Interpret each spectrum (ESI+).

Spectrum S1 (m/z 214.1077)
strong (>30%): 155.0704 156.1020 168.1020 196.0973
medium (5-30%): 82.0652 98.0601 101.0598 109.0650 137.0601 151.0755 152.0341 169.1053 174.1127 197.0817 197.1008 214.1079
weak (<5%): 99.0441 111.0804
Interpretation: The ion is C10H16NO4+. Estimated probability 1.00. It comes off at 77 s.
Fragment ions: 82.0652 C5H8N+; 98.0601 C5H8NO+; 99.0441 C5H7O2+; 101.0598 C5H9O2+; 109.0650 C7H9O+; 111.0804 C7H11O+; 137.0601 C8H9O2+; 151.0755 C9H11O2+; 152.0341 C7H6NO3+; 155.0704 C8H11O3+; 156.1020 C8H14NO2+; 168.1020 C9H14NO2+; 196.0973 C10H14NO3+; 197.0817 C10H13O4+; 214.1079 C10H16NO4+ (precursor)

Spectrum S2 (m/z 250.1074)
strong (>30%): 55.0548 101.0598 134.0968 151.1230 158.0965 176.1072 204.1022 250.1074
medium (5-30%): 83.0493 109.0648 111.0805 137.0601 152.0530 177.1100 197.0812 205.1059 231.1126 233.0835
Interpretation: The ion is C13H16NO4+. Estimated probability 1.00. It comes off at 78 s.
Fragment ions: 55.0548 C4H7+; 83.0493 C5H7O+; 101.0598 C5H9O2+; 109.0648 C7H9O+; 111.0805 C7H11O+; 134.0968 C9H12N+; 137.0601 C8H9O2+; 158.0965 C11H12N+; 176.1072 C11H14NO+; 197.0812 C10H13O4+; 204.1022 C12H14NO2+; 250.1074 C13H16NO4+ (precursor)

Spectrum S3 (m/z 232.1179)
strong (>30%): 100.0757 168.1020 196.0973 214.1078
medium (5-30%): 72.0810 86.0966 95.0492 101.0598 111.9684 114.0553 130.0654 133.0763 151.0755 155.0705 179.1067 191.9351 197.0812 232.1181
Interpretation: The ion is C10H18NO5+. Estimated probability 0.99. It comes off at 80 s.
Fragment ions: 72.0810 C4H10N+; 86.0966 C5H12N+; 95.0492 C6H7O+; 100.0757 C5H10NO+; 101.0598 C5H9O2+; 114.0553 C5H8NO2+; 130.0654 C9H8N+; 151.0755 C9H11O2+; 155.0705 C8H11O3+; 168.1020 C9H14NO2+; 196.0973 C10H14NO3+; 197.0812 C10H13O4+; 214.1078 C10H16NO4+; 232.1181 C10H18NO5+ (precursor)

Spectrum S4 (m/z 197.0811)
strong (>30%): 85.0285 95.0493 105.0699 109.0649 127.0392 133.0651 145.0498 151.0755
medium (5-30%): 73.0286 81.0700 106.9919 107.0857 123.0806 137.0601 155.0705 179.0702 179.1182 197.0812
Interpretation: Formula C10H12O4 ([M+H]+), rings plus double bonds: 5. No structure assigned. It comes off at 84 s.
Fragment ions: 73.0286 C3H5O2+; 81.0700 C6H9+; 85.0285 C4H5O2+; 95.0493 C6H7O+; 105.0699 C8H9+; 107.0857 C8H11+; 109.0649 C7H9O+; 123.0806 C8H11O+; 127.0392 C6H7O3+; 133.0651 C9H9O+; 137.0601 C8H9O2+; 145.0498 C6H9O4+; 151.0755 C9H11O2+; 155.0705 C8H11O3+; 179.0702 C10H11O3+; 197.0812 C10H13O4+ (precursor)

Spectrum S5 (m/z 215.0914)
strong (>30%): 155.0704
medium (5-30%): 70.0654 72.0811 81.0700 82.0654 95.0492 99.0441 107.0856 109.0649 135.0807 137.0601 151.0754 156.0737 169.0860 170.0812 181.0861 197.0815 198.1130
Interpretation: Likely formula C10H14O5 ([M+H]+, ion C10H15O5+). Estimated probability 0.89. It comes off at 84 s.
Fragment ions: 81.0700 C6H9+; 95.0492 C6H7O+; 99.0441 C5H7O2+; 107.0856 C8H11+; 109.0649 C7H9O+; 135.0807 C9H11O+; 137.0601 C8H9O2+; 151.0754 C9H11O2+; 155.0704 C8H11O3+; 169.0860 C9H13O3+; 197.0815 C10H13O4+

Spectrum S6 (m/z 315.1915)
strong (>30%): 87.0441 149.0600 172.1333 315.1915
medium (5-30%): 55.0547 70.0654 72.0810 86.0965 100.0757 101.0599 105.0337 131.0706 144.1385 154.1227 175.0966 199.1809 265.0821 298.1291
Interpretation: Ion formula probably C15H27N2O5+. Estimated probability 0.61. It comes off at 85 s.
Fragment ions: 55.0547 C4H7+; 70.0654 C4H8N+; 72.0810 C4H10N+; 86.0965 C5H12N+; 87.0441 C4H7O2+; 100.0757 C5H10NO+; 101.0599 C5H9O2+; 105.0337 C7H5O+; 131.0706 C6H11O3+; 144.1385 C8H18NO+; 149.0600 C9H9O2+; 154.1227 C9H16NO+; 172.1333 C9H18NO2+; 175.0966 C8H15O4+; 199.1809 C11H23N2O+; 315.1915 C15H27N2O5+ (precursor)

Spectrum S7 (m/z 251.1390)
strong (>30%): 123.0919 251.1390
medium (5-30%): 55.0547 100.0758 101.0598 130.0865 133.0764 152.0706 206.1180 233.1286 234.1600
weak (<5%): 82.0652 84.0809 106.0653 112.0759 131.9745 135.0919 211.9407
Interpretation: Likely formula C13H18N2O3 ([M+H]+, ion C13H19N2O3+). Estimated probability 0.86. It comes off at 86 s.
Fragment ions: 55.0547 C4H7+; 82.0652 C5H8N+; 84.0809 C5H10N+; 100.0758 C5H10NO+; 101.0598 C5H9O2+; 106.0653 C7H8N+; 112.0759 C6H10NO+; 123.0919 C7H11N2+; 130.0865 C6H12NO2+; 133.0764 C8H9N2+; 135.0919 C8H11N2+; 152.0706 C8H10NO2+; 206.1180 C12H16NO2+; 233.1286 C13H17N2O2+; 251.1390 C13H19N2O3+ (precursor)

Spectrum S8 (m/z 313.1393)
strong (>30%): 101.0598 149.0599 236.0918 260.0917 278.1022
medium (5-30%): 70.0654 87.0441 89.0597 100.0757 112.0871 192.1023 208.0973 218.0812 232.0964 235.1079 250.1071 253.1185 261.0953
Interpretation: Likely formula C14H17NO6 ([M+NH4]+, ion C14H21N2O6+). Estimated probability 0.77. It comes off at 87 s.
Fragment ions: 70.0654 C4H8N+; 87.0441 C4H7O2+; 89.0597 C4H9O2+; 100.0757 C5H10NO+; 101.0598 C5H9O2+; 149.0599 C9H9O2+; 192.1023 C11H14NO2+; 208.0973 C11H14NO3+; 218.0812 C12H12NO3+; 232.0964 C13H14NO3+; 235.1079 C12H15N2O3+; 236.0918 C12H14NO4+; 250.1071 C13H16NO4+; 253.1185 C12H17N2O4+; 260.0917 C14H14NO4+; 278.1022 C14H16NO5+

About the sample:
Organism: Homo sapiens
Mass spectrometer: Q Exactive
Study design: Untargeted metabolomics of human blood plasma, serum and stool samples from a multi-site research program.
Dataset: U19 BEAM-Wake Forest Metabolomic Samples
Keywords: Serum, Plasma, Fecal
